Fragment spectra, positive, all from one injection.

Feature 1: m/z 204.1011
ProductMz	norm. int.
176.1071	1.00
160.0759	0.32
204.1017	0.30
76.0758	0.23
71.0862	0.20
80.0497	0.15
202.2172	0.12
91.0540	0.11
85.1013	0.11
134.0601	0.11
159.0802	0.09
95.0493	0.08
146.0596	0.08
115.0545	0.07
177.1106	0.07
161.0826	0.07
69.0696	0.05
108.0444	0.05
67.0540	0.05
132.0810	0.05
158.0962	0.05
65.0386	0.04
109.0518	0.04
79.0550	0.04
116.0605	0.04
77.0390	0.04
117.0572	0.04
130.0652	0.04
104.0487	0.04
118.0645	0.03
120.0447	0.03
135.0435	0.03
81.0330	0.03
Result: Composition C12H14NO2+; not identified further. tR 408 s.
Peak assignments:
- 204.1017 = C12H14NO2+ (precursor)
- 176.1071 = C11H14NO+ loss of CO
- 160.0759 = C10H10NO+ loss of C2H4O
- 159.0802 = C11H11O+ loss of CH3NO
- 158.0962 = C11H12N+ loss of CH2O2
- 146.0596 = C9H8NO+ loss of C3H6O
- 134.0601 = C8H8NO+ loss of C4H6O
- 132.0810 = C9H10N+ loss of C3H4O2
- 115.0545 = C9H7+ loss of C3H7NO2
- 108.0444 = C6H6NO+ loss of C6H8O
- 95.0493 = C6H7O+
- 91.0540 = C7H7+
- 80.0497 = C5H6N+
- 69.0696 = C5H9+
- 67.0540 = C5H7+
- 65.0386 = C5H5+

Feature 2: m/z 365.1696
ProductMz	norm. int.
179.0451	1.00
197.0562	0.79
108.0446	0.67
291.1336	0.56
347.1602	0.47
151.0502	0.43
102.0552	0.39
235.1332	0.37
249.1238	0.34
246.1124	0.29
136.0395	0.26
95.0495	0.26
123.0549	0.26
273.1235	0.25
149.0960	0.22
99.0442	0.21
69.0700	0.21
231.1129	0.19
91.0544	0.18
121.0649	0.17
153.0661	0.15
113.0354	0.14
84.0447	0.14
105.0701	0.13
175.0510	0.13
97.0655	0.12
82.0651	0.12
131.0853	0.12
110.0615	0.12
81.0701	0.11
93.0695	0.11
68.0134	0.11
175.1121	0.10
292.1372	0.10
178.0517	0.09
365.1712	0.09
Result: Likely formula C18H24N2O6 ([M+H]+, ion C18H25N2O6+). tR 391 s.
Peak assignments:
- 365.1712 = C18H25N2O6+ (precursor)
- 347.1602 = C18H23N2O5+ loss of H2O
- 291.1336 = C15H19N2O4+ loss of C3H6O2
- 273.1235 = C15H17N2O3+ loss of C3H8O3
- 249.1238 = C13H17N2O3+
- 246.1124 = C14H16NO3+
- 235.1332 = C14H19O3+
- 231.1129 = C13H15N2O2+
- 197.0562 = C8H9N2O4+
- 179.0451 = C8H7N2O3+
- 175.1121 = C12H15O+
- 175.0510 = C9H7N2O2+
- 153.0661 = C7H9N2O2+
- 151.0502 = C7H7N2O2+
- 149.0960 = C10H13O+
- 136.0395 = C7H6NO2+
- 131.0853 = C10H11+
- 123.0549 = C6H7N2O+
- 121.0649 = C8H9O+
- 113.0354 = C4H5N2O2+
- 108.0446 = C6H6NO+
- 105.0701 = C8H9+
- 102.0552 = C4H8NO2+
- 99.0442 = C5H7O2+
- 97.0655 = C6H9O+
- 95.0495 = C6H7O+
- 93.0695 = C7H9+
- 91.0544 = C7H7+
- 84.0447 = C4H6NO+
- 82.0651 = C5H8N+
- 81.0701 = C6H9+
- 69.0700 = C5H9+
- 68.0134 = C3H2NO+

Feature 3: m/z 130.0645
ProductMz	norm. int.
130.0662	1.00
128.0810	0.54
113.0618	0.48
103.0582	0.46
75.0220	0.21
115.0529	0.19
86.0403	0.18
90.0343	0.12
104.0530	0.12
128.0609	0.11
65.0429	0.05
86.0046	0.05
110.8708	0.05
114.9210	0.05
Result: Unassigned. tR 401 s.

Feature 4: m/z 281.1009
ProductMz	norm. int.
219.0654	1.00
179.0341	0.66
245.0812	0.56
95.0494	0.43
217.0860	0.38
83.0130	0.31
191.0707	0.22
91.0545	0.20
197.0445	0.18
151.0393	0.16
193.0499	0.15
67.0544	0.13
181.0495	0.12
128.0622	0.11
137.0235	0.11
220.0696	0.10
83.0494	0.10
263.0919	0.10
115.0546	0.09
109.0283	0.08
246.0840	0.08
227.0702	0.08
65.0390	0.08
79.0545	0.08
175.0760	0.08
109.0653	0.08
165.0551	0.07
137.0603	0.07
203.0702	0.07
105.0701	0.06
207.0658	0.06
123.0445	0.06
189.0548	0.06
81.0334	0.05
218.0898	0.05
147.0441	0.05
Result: Likely formula C14H16O6 ([M+H]+, ion C14H17O6+). tR 410 s.
Peak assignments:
- 263.0919 = C14H15O5+ loss of H2O
- 245.0812 = C14H13O4+ loss of 2 H2O
- 227.0702 = C14H11O3+ loss of 3 H2O
- 219.0654 = C12H11O4+ loss of C2H6O2
- 217.0860 = C13H13O3+ loss of CH2O2 + H2O
- 207.0658 = C11H11O4+ loss of C3H6O2
- 203.0702 = C12H11O3+ loss of C2H6O3
- 197.0445 = C9H9O5+ loss of C5H8O
- 193.0499 = C10H9O4+ loss of C4H8O2
- 191.0707 = C11H11O3+ loss of C3H6O3
- 189.0548 = C11H9O3+ loss of C3H8O3
- 181.0495 = C9H9O4+
- 179.0341 = C9H7O4+
- 175.0760 = C11H11O2+
- 165.0551 = C9H9O3+
- 151.0393 = C8H7O3+
- 147.0441 = C9H7O2+
- 137.0603 = C8H9O2+
- 137.0235 = C7H5O3+
- 128.0622 = C10H8+•
- 123.0445 = C7H7O2+
- 115.0546 = C9H7+
- 109.0653 = C7H9O+
- 109.0283 = C6H5O2+
- 105.0701 = C8H9+
- 95.0494 = C6H7O+
- 91.0545 = C7H7+
- 83.0494 = C5H7O+
- 83.0130 = C4H3O2+
- 81.0334 = C5H5O+
- 79.0545 = C6H7+
- 67.0544 = C5H7+
- 65.0390 = C5H5+

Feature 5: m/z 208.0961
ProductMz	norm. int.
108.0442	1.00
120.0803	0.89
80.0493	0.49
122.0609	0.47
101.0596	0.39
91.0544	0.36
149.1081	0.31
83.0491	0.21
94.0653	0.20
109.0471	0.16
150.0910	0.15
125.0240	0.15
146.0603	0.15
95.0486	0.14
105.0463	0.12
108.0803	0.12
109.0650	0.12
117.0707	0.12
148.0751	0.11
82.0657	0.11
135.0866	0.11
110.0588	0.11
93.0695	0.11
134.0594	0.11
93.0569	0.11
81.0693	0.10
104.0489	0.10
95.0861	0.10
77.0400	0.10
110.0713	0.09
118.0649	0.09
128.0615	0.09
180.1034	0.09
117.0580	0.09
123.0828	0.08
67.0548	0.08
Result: Composition C11H14NO3+; not identified further. tR 393 s.
Peak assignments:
- 150.0910 = C9H12NO+ loss of C2H2O2
- 148.0751 = C9H10NO+ loss of C2H4O2
- 146.0603 = C9H8NO+ loss of C2H6O2
- 134.0594 = C8H8NO+ loss of C3H6O2
- 125.0240 = C6H5O3+ loss of C5H9N
- 122.0609 = C7H8NO+ loss of C4H6O2
- 120.0803 = C8H10N+ loss of C3H4O3
- 118.0649 = C8H8N+ loss of C3H6O3
- 117.0707 = C9H9+ loss of C2H5NO3
- 109.0650 = C7H9O+ loss of C4H5NO2
- 108.0803 = C7H10N+
- 108.0442 = C6H6NO+
- 104.0489 = C7H6N+
- 101.0596 = C5H9O2+
- 95.0861 = C7H11+
- 95.0486 = C6H7O+
- 94.0653 = C6H8N+
- 93.0695 = C7H9+
- 91.0544 = C7H7+
- 83.0491 = C5H7O+
- 82.0657 = C5H8N+
- 81.0693 = C6H9+
- 80.0493 = C5H6N+
- 67.0548 = C5H7+

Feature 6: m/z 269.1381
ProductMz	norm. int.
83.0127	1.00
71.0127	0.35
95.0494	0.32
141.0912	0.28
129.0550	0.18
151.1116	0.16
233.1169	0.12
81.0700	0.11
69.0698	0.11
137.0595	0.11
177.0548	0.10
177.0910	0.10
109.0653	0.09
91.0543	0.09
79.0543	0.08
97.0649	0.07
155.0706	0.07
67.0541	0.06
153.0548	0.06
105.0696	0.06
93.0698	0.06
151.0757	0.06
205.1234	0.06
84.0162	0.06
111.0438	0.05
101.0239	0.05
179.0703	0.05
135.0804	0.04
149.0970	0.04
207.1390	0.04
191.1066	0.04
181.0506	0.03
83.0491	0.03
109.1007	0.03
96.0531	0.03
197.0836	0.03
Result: Composition C14H21O5+; not identified further. tR 396 s.
Peak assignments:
- 233.1169 = C14H17O3+ loss of 2 H2O
- 205.1234 = C13H17O2+ loss of CH2O2 + H2O
- 179.0703 = C10H11O3+ loss of C4H10O2
- 177.0910 = C11H13O2+ loss of C3H8O3
- 155.0706 = C8H11O3+
- 153.0548 = C8H9O3+
- 151.1116 = C10H15O+
- 151.0757 = C9H11O2+
- 149.0970 = C10H13O+
- 141.0912 = C8H13O2+
- 137.0595 = C8H9O2+
- 135.0804 = C9H11O+
- 129.0550 = C6H9O3+
- 111.0438 = C6H7O2+
- 109.0653 = C7H9O+
- 105.0696 = C8H9+
- 101.0239 = C4H5O3+
- 97.0649 = C6H9O+
- 95.0494 = C6H7O+
- 93.0698 = C7H9+
- 91.0543 = C7H7+
- 83.0127 = C4H3O2+
- 81.0700 = C6H9+
- 79.0543 = C6H7+
- 71.0127 = C3H3O2+
- 69.0698 = C5H9+
- 67.0541 = C5H7+

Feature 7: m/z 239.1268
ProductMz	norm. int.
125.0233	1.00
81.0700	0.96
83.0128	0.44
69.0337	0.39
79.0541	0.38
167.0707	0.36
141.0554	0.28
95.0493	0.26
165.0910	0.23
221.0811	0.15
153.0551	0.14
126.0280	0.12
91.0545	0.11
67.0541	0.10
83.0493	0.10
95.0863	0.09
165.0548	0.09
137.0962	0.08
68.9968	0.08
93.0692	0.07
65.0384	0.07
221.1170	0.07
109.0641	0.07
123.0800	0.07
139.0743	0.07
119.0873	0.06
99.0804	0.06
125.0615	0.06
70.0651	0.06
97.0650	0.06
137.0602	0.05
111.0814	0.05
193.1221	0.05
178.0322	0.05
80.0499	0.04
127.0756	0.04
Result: Likely formula C13H18O4 ([M+H]+, ion C13H19O4+). tR 409 s.
Peak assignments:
- 221.1170 = C13H17O3+ loss of H2O
- 193.1221 = C12H17O2+ loss of CH2O2
- 167.0707 = C9H11O3+ loss of C4H8O
- 165.0910 = C10H13O2+ loss of C3H6O2
- 165.0548 = C9H9O3+ loss of C4H10O
- 153.0551 = C8H9O3+ loss of C5H10O
- 141.0554 = C7H9O3+ loss of C6H10O
- 137.0962 = C9H13O+
- 137.0602 = C8H9O2+
- 127.0756 = C7H11O2+
- 125.0233 = C6H5O3+
- 123.0800 = C8H11O+
- 111.0814 = C7H11O+
- 109.0641 = C7H9O+
- 99.0804 = C6H11O+
- 97.0650 = C6H9O+
- 95.0863 = C7H11+
- 95.0493 = C6H7O+
- 93.0692 = C7H9+
- 91.0545 = C7H7+
- 83.0493 = C5H7O+
- 83.0128 = C4H3O2+
- 81.0700 = C6H9+
- 79.0541 = C6H7+
- 69.0337 = C4H5O+
- 68.9968 = C3HO2+
- 67.0541 = C5H7+
- 65.0384 = C5H5+
Structure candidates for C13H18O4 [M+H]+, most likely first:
- CC=CCCC(O)Cc1cc(O)c(C)c(=O)o1, p=0.13
- something else, p=0.87

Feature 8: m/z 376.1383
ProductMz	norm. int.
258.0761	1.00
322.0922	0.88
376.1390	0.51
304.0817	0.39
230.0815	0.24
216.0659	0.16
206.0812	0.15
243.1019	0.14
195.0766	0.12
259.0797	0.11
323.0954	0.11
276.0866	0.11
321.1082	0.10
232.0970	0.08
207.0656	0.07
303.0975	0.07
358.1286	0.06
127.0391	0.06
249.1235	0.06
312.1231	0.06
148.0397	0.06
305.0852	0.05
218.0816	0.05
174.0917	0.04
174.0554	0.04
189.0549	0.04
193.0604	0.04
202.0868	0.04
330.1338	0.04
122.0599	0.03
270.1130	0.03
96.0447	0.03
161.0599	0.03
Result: Likely formula C19H21NO7 ([M+H]+, ion C19H22NO7+). tR 399 s.
Peak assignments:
- 376.1390 = C19H22NO7+ (precursor)
- 358.1286 = C19H20NO6+ loss of H2O
- 322.0922 = C15H16NO7+ loss of C4H6
- 312.1231 = C18H18NO4+ loss of CH2O2 + H2O
- 304.0817 = C15H14NO6+ loss of C4H8O
- 276.0866 = C14H14NO5+
- 258.0761 = C14H12NO4+
- 243.1019 = C15H15O3+
- 232.0970 = C13H14NO3+
- 230.0815 = C13H12NO3+
- 218.0816 = C12H12NO3+
- 216.0659 = C12H10NO3+
- 207.0656 = C11H11O4+
- 206.0812 = C11H12NO3+
- 174.0917 = C11H12NO+
- 174.0554 = C10H8NO2+
- 148.0397 = C8H6NO2+
- 127.0391 = C6H7O3+

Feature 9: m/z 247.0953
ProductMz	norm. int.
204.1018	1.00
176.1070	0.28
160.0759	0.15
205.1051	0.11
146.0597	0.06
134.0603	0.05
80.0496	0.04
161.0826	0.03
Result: Not annotated. tR 409 s.

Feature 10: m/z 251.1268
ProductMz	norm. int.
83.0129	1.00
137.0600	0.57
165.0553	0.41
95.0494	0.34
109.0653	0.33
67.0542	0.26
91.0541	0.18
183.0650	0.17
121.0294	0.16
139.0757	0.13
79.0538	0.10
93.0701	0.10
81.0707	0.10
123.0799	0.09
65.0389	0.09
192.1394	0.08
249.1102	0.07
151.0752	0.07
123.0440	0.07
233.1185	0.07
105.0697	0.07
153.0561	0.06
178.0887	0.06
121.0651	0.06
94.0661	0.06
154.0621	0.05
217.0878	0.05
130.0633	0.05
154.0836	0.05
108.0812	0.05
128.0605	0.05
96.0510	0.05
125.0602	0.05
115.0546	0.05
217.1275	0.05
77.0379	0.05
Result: Composition C14H19O4+; not identified further. tR 392 s.
Peak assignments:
- 233.1185 = C14H17O3+ loss of H2O
- 183.0650 = C9H11O4+ loss of C5H8
- 165.0553 = C9H9O3+ loss of C5H10O
- 151.0752 = C9H11O2+
- 139.0757 = C8H11O2+
- 137.0600 = C8H9O2+
- 125.0602 = C7H9O2+
- 123.0799 = C8H11O+
- 123.0440 = C7H7O2+
- 121.0651 = C8H9O+
- 121.0294 = C7H5O2+
- 115.0546 = C9H7+
- 109.0653 = C7H9O+
- 105.0697 = C8H9+
- 95.0494 = C6H7O+
- 93.0701 = C7H9+
- 91.0541 = C7H7+
- 83.0129 = C4H3O2+
- 81.0707 = C6H9+
- 79.0538 = C6H7+
- 77.0379 = C6H5+
- 67.0542 = C5H7+
- 65.0389 = C5H5+

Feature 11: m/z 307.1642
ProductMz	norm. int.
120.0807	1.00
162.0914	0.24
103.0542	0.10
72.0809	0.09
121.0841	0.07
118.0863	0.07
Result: Likely formula C16H22N2O4 ([M+H]+, ion C16H23N2O4+). Likely class: Carboxylic acids and derivatives. tR 406 s.
Peak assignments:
- 162.0914 = C10H12NO+
- 120.0807 = C8H10N+
- 118.0863 = C5H12NO2+
- 103.0542 = C8H7+
- 72.0809 = C4H10N+
Structure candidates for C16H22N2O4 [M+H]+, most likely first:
- acetyl-phenylalanylvaline, CC(=O)NC(Cc1ccccc1)C(=O)NC(C(=O)O)C(C)C, p=0.30
- something else, p=0.70

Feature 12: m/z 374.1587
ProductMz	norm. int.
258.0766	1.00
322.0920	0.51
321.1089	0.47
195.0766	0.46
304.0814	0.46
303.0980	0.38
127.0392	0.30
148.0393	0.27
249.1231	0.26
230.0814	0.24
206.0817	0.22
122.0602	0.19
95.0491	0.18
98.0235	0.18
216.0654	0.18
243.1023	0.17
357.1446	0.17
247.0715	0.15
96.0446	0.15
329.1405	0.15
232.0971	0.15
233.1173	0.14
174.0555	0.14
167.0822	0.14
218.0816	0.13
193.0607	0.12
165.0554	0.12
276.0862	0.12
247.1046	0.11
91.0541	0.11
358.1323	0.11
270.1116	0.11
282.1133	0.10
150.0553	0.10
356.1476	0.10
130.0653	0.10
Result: Composition C20H24NO6+; not identified further. tR 405 s.
Peak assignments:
- 356.1476 = C20H22NO5+ loss of H2O
- 329.1405 = C19H21O5+ loss of CH3NO
- 304.0814 = C15H14NO6+ loss of C5H10
- 282.1133 = C17H16NO3+ loss of C3H8O3
- 276.0862 = C14H14NO5+ loss of C6H10O
- 270.1116 = C16H16NO3+
- 258.0766 = C14H12NO4+
- 243.1023 = C15H15O3+
- 233.1173 = C14H17O3+
- 232.0971 = C13H14NO3+
- 230.0814 = C13H12NO3+
- 218.0816 = C12H12NO3+
- 216.0654 = C12H10NO3+
- 206.0817 = C11H12NO3+
- 174.0555 = C10H8NO2+
- 165.0554 = C9H9O3+
- 150.0553 = C8H8NO2+
- 148.0393 = C8H6NO2+
- 130.0653 = C9H8N+
- 127.0392 = C6H7O3+
- 122.0602 = C7H8NO+
- 98.0235 = C4H4NO2+
- 96.0446 = C5H6NO+
- 95.0491 = C6H7O+
- 91.0541 = C7H7+

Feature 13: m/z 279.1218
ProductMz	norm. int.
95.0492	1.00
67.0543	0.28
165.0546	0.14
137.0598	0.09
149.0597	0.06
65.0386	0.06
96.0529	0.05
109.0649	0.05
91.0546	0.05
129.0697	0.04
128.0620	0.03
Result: Likely formula C15H18O5 ([M+H]+, ion C15H19O5+). tR 402 s.
Peak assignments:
- 165.0546 = C9H9O3+
- 149.0597 = C9H9O2+
- 137.0598 = C8H9O2+
- 129.0697 = C10H9+
- 109.0649 = C7H9O+
- 95.0492 = C6H7O+
- 91.0546 = C7H7+
- 67.0543 = C5H7+
- 65.0386 = C5H5+

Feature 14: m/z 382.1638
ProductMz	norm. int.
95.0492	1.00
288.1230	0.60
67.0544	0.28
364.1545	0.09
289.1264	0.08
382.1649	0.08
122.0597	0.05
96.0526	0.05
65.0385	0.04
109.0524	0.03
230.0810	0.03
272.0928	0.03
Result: Likely formula C22H23NO5 ([M+H]+, ion C22H24NO5+). tR 410 s.
Peak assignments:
- 382.1649 = C22H24NO5+ (precursor)
- 364.1545 = C22H22NO4+ loss of H2O
- 288.1230 = C16H18NO4+ loss of C6H6O
- 122.0597 = C7H8NO+
- 95.0492 = C6H7O+
- 67.0544 = C5H7+
- 65.0385 = C5H5+

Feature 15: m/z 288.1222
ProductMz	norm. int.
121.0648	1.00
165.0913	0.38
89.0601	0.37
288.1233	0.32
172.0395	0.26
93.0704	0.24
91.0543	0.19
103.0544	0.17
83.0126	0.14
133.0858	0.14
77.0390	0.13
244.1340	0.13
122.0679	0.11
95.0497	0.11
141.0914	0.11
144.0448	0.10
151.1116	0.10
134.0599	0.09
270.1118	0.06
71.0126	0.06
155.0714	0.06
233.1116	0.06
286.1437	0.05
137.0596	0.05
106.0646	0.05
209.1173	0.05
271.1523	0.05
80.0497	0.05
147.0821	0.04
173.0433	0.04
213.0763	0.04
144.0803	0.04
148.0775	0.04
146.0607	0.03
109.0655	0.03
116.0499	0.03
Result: Composition C16H18NO4+; not identified further. May be an in-source fragment of scan 14. tR 411 s.
Peak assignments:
- 288.1233 = C16H18NO4+ (precursor)
- 270.1118 = C16H16NO3+ loss of H2O
- 244.1340 = C15H18NO2+ loss of CO2
- 172.0395 = C10H6NO2+
- 165.0913 = C10H13O2+
- 151.1116 = C10H15O+
- 144.0448 = C9H6NO+
- 141.0914 = C8H13O2+
- 137.0596 = C8H9O2+
- 134.0599 = C8H8NO+
- 121.0648 = C8H9O+
- 106.0646 = C7H8N+
- 103.0544 = C8H7+
- 95.0497 = C6H7O+
- 93.0704 = C7H9+
- 91.0543 = C7H7+
- 83.0126 = C4H3O2+
- 80.0497 = C5H6N+
- 77.0390 = C6H5+
- 71.0126 = C3H3O2+

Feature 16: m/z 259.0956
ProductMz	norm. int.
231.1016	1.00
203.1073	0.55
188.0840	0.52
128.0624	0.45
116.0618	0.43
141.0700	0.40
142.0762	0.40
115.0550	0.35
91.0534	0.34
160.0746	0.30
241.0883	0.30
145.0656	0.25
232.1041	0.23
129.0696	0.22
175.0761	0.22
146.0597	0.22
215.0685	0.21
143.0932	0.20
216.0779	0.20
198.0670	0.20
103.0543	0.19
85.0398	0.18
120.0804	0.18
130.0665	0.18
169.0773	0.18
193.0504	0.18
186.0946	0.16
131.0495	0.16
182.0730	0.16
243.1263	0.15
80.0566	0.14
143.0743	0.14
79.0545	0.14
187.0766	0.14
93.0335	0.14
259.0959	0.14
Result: Formula C15H14O4 ([M+H]+), rings plus double bonds: 9. No structure assigned. tR 413 s.
Peak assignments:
- 259.0959 = C15H15O4+ (precursor)
- 231.1016 = C14H15O3+ loss of CO
- 216.0779 = C13H12O3+•
- 203.1073 = C13H15O2+ loss of C2O2
- 198.0670 = C13H10O2+•
- 193.0504 = C10H9O4+ loss of C5H6
- 188.0840 = C12H12O2+•
- 187.0766 = C12H11O2+ loss of C3H4O2
- 182.0730 = C13H10O+•
- 175.0761 = C11H11O2+ loss of C4H4O2
- 145.0656 = C10H9O+
- 141.0700 = C11H9+
- 131.0495 = C9H7O+
- 129.0696 = C10H9+
- 128.0624 = C10H8+•
- 116.0618 = C9H8+•
- 115.0550 = C9H7+
- 103.0543 = C8H7+
- 93.0335 = C6H5O+
- 91.0534 = C7H7+
- 79.0545 = C6H7+

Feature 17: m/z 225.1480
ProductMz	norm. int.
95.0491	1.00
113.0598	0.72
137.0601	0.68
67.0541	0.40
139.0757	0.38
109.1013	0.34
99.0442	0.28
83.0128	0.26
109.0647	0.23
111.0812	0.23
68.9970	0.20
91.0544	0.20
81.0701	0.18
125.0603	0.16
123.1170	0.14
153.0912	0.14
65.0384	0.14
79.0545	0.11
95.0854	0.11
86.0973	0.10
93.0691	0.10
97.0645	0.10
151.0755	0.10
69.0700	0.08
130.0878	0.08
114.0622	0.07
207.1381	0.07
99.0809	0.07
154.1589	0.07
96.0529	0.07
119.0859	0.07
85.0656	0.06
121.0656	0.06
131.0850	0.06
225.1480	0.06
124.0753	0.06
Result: Precursor ion composition C13H21O3+; no structure assigned. tR 397 s.
Peak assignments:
- 225.1480 = C13H21O3+ (precursor)
- 207.1381 = C13H19O2+ loss of H2O
- 153.0912 = C9H13O2+ loss of C4H8O
- 151.0755 = C9H11O2+ loss of C4H10O
- 139.0757 = C8H11O2+ loss of C5H10O
- 137.0601 = C8H9O2+ loss of C5H12O
- 131.0850 = C10H11+ loss of C3H10O3
- 125.0603 = C7H9O2+
- 123.1170 = C9H15+
- 121.0656 = C8H9O+
- 119.0859 = C9H11+
- 113.0598 = C6H9O2+
- 111.0812 = C7H11O+
- 109.1013 = C8H13+
- 109.0647 = C7H9O+
- 99.0809 = C6H11O+
- 99.0442 = C5H7O2+
- 97.0645 = C6H9O+
- 95.0854 = C7H11+
- 95.0491 = C6H7O+
- 93.0691 = C7H9+
- 91.0544 = C7H7+
- 85.0656 = C5H9O+
- 83.0128 = C4H3O2+
- 81.0701 = C6H9+
- 79.0545 = C6H7+
- 69.0700 = C5H9+
- 68.9970 = C3HO2+
- 67.0541 = C5H7+
- 65.0384 = C5H5+

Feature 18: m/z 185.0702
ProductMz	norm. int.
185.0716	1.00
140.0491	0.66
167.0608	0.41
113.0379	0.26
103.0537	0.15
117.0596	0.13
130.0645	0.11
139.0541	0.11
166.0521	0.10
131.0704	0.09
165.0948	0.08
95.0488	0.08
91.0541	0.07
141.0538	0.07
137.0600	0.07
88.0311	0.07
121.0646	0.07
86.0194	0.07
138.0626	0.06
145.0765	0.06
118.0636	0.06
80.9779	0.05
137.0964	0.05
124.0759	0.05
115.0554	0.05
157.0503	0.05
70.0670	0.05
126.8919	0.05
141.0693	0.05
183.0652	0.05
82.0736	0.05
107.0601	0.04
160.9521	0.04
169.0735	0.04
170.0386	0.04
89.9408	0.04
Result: Likely formula C11H8N2O ([M+H]+, ion C11H9N2O+). tR 395 s.
Peak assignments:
- 185.0716 = C11H9N2O+ (precursor)
- 167.0608 = C11H7N2+ loss of H2O
- 166.0521 = C11H6N2+•
- 140.0491 = C10H6N+ loss of CH3NO
- 130.0645 = C9H8N+ loss of C2HNO
- 113.0379 = C9H5+ loss of C2H4N2O
- 103.0537 = C8H7+ loss of C3H2N2O
- 91.0541 = C7H7+ loss of C4H2N2O
- 88.0311 = C7H4+•

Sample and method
Sample origin: Penicillium chrysogenum
Mass spectrometer: impact II
Preparation in this study: Fungal extracts analyzed on a Bruker Impact II QTOF mass spectrometer.
Material: fungal extract
Dataset: Set of Amazonian fungal strains part 3
Accession: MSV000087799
